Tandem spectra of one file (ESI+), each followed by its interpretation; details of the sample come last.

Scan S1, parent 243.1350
- top (>70%): 161.0821 [C8H9N4+ (loss of C4H6N2)]; 202.1089 [C10H12N5+ (loss of C2H3N)]
- high (30-70%): 243.1366 [precursor]
- mid (10-30%): 81.0704 [C6H9+ (loss of C6H6N6)]; 95.0858 [C7H11+ (loss of C5H4N6)]; 120.0556 [C6H6N3+ (loss of C6H9N3)]; 134.0714 [C7H8N3+ (loss of C5H7N3)]; 200.0931 [C10H10N5+ (loss of C2H5N)]; 220.1190; 241.1202
Best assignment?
Composition C12H15N6+; not identified further. This ion alone may not settle the call. It comes off at 5.4 min.

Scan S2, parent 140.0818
- top (>70%): 98.0716 [C4H8N3+ (loss of C2H2O)]
- high (30-70%): 58.0295 [C2H4NO+ (loss of C4H6N2)]; 122.0714 [C6H8N3+ (loss of H2O)]; 140.0817 [precursor]
- mid (10-30%): 56.0502 [C3H6N+ (loss of C3H4N2O)]; 57.0454 [C2H5N2+ (loss of C4H5NO)]; 95.0608 [C5H7N2+ (loss of CH3NO)]; 99.0556 [C4H7N2O+ (loss of C2H3N)]; 116.9721; 138.1024
What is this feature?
Ion C6H10N3O+, likely [M+H]+ of C6H9N3O; structure open. It comes off at 5.4 min.

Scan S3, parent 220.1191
- top (>70%): 136.0870 [C7H10N3+ (loss of C3H4N2O)]; 137.0822 [C6H9N4+ (loss of C4H5NO)]; 178.1088 [C8H12N5+ (loss of C2H2O)]; 179.0926 [C8H11N4O+ (loss of C2H3N)]
- high (30-70%): 56.0502 [C3H6N+ (loss of C7H8N4O)]; 95.0607 [C5H7N2+ (loss of C5H7N3O)]; 110.0715 [C5H8N3+ (loss of C5H6N2O)]; 112.0872 [C5H10N3+ (loss of C5H4N2O)]; 177.1136; 220.1185 [precursor]
Identity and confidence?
Tentative composition C10H14N5O+. It comes off at 5.5 min.

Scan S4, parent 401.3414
- top (>70%): 401.3403 [precursor]
- high (30-70%): 81.0703 [C6H9+]; 95.0859 [C7H11+]
- mid (10-30%): 57.0706 [C4H9+]; 73.0288 [C3H5O2+]; 93.0702 [C7H9+]; 105.0703 [C8H9+]; 109.1013 [C8H13+]; 184.0733; 311.2939 [C20H39O2+ (loss of C7H6)]
What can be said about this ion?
Formula only (level 4): ion C27H45O2+; adduct uncertain. It comes off at 5.4 min.

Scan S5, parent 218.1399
- top (>70%): 134.0713 [C7H8N3+ (loss of C4H8N2)]; 135.0666 [C6H7N4+ (loss of C5H9N)]; 136.0870 [C7H10N3+ (loss of C4H6N2)]; 137.0824 [C6H9N4+ (loss of C5H7N)]; 175.0977 [C9H11N4+ (loss of C2H5N)]; 176.0928 [C8H10N5+ (loss of C3H6)]; 218.1404 [precursor]
- high (30-70%): 81.0453 [C4H5N2+ (loss of C7H11N3)]; 95.0608 [C5H7N2+ (loss of C6H9N3)]; 110.0716 [C5H8N3+ (loss of C6H8N2)]
Which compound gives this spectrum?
Composition C11H16N5+; not identified further. This ion alone may not settle the call. It comes off at 5.1 min.

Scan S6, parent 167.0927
- top (>70%): 124.0871 [C6H10N3+ (loss of HNCO)]; 125.0823 [C5H9N4+ (loss of C2H2O)]
- mid (10-30%): 83.0609 [C4H7N2+ (loss of C3H4N2O)]; 122.0714 [C6H8N3+ (loss of CH3NO)]; 165.1137; 167.0924 [precursor]
- low (<10%): 56.0502 [C3H6N+ (loss of C4H5N3O)]; 107.0607 [C6H7N2+ (loss of CH4N2O)]; 109.0763 [C6H9N2+ (loss of CH2N2O)]; 148.0869
Best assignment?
Ion C7H11N4O+, likely [M+H]+ of C7H10N4O; structure open. Class: Organonitrogen compounds. It comes off at 5.2 min.
Possible structures for C7H10N4O [M+H]+ (probability): CC(=O)Nc1nc(C)nc(C)n1 (in silico), p=0.06; CC(=O)Nc1nnc(C)c(C)n1 (in silico), p=0.05; N-[6-(methylamino)pyrimidin-4-yl]acetamide, CNc1cc(NC(C)=O)ncn1, p=0.04; other, p=0.85

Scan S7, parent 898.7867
- top (>70%): 67.0549 [C5H7+]; 81.0704 [C6H9+]; 95.0859 [C7H11+]; 601.5187 [C39H69O4+]
- high (30-70%): 69.0705 [C5H9+]; 79.0548 [C6H7+]; 93.0703 [C7H9+]; 109.1015 [C8H13+]; 599.5032 [C39H67O4+]; 602.5233
What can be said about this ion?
Level 3: TG 54:5 | C57H100O6 | [M+NH4]+. Only the total of carbons and double bonds is known. It comes off at 5.0 min.

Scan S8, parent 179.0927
- top (>70%): 137.0822 [C6H9N4+ (loss of C2H2O)]
- high (30-70%): 56.0138 [C2H2NO+ (loss of C6H9N3)]; 95.0608 [C5H7N2+ (loss of C3H4N2O)]; 179.0927 [precursor]
- mid (10-30%): 68.0501 [C4H6N+ (loss of C4H5N3O)]; 97.0400 [C4H5N2O+ (loss of C4H6N2)]; 110.0716 [C5H8N3+ (loss of C3H3NO)]; 136.0870 [C7H10N3+ (loss of HNCO)]; 177.1134
- low (<10%): 96.0560 [C4H6N3+ (loss of C4H5NO)]
Which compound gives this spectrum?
Composition C8H11N4O+; not identified further. It comes off at 5.3 min.

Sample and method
Species: Mus musculus
Acquired on: Q Exactive
Latitude and longitude as deposited: 35.19 N, 97.44 W
Treatment: carnitine
Material: heart slices
Extract: methanol-water (1:1)
Method: C8 column, positive mode, Q Exactive
Dataset: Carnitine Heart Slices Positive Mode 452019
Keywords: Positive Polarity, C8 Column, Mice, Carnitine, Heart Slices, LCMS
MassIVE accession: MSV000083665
